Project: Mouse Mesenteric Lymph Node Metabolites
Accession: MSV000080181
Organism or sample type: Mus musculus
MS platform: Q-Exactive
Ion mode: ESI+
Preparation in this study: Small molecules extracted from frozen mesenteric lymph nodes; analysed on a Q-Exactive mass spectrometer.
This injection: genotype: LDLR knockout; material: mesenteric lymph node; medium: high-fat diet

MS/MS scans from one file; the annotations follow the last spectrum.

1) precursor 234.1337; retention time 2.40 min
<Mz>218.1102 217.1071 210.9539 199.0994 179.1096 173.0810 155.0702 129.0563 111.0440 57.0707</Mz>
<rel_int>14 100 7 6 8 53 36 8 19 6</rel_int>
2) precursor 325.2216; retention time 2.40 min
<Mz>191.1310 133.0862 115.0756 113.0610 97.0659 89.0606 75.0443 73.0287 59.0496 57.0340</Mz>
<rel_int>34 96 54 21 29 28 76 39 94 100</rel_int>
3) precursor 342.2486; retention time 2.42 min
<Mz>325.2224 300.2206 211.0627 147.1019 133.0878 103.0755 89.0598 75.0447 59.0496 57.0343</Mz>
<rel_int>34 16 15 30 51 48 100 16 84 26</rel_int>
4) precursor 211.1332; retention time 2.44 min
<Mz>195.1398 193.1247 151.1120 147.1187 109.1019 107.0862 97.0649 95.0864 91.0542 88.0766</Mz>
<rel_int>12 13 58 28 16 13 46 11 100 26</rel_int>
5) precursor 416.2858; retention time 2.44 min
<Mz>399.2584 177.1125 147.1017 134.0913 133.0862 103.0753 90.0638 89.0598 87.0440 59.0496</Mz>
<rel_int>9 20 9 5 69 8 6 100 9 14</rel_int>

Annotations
1 (234.1337): Composition C10H20NO5+; not identified further. Confidence 1.00.
Assigned peaks: m/z 57.0707 C4H9+; m/z 111.0440 C6H7O2+; m/z 155.0702 C8H11O3+; m/z 173.0810 C8H13O4+; m/z 217.1071 C10H17O5+
2 (325.2216): Ion C15H33O7+, likely [M+H]+ of C15H32O7; structure open.
Possible structures for C15H32O7 [M+H]+ (probability): CC(O)COCC(COCC(C)OCC(C)O)OCC(C)O: 12%; CC(O)COC(C)COCC(O)COC(C)COC(C)CO: 5%; not listed: 83%
Assigned peaks: m/z 57.0340 C3H5O+; m/z 59.0496 C3H7O+; m/z 73.0287 C3H5O2+; m/z 75.0443 C3H7O2+; m/z 89.0606 C4H9O2+; m/z 97.0659 C6H9O+; m/z 115.0756 C6H11O2+; m/z 133.0862 C6H13O3+
3 (342.2486): Composition C15H36NO7+; not identified further. Confidence 1.00.
Assigned peaks: m/z 57.0343 C3H5O+; m/z 59.0496 C3H7O+; m/z 75.0447 C3H7O2+; m/z 89.0598 C4H9O2+; m/z 103.0755 C5H11O2+; m/z 147.1019 C7H15O3+; m/z 325.2224 C15H33O7+
4 (211.1332): Ion C12H19O3+, likely [M+H]+ of C12H18O3; structure open.
Possible structures for C12H18O3 [M+H]+ (probability): Jasmonic acid, CCC=CCC1C(=O)CCC1CC(=O)O: 48%; not listed: 52%
Assigned peaks: m/z 91.0542 C7H7+; m/z 95.0864 C7H11+; m/z 97.0649 C6H9O+; m/z 107.0862 C8H11+; m/z 109.1019 C8H13+; m/z 151.1120 C10H15O+
5 (416.2858): Ion C18H42NO9+, likely [M+NH4]+ of C18H38O9; structure open. Confidence 0.99.
Possible structures for C18H38O9 [M+NH4]+ (probability): CC(O)COC(C)COCCOCCOCCOCCOCCOCCO (in silico): 13%; COCCOCCOCCOCCOCCOCCOCCOCCCO: 5%; COCCOCCOCCOCCOCCOCCOCCOCCOC: 5%; CC(CO)OCC(C)OCCOCCOCCOCCOCCOCCO (in silico): 3%; not listed: 74%
Assigned peaks: m/z 59.0496 C3H7O+; m/z 87.0440 C4H7O2+; m/z 89.0598 C4H9O2+; m/z 103.0753 C5H11O2+; m/z 133.0862 C6H13O3+; m/z 147.1017 C7H15O3+; m/z 177.1125 C8H17O4+; m/z 399.2584 C18H39O9+
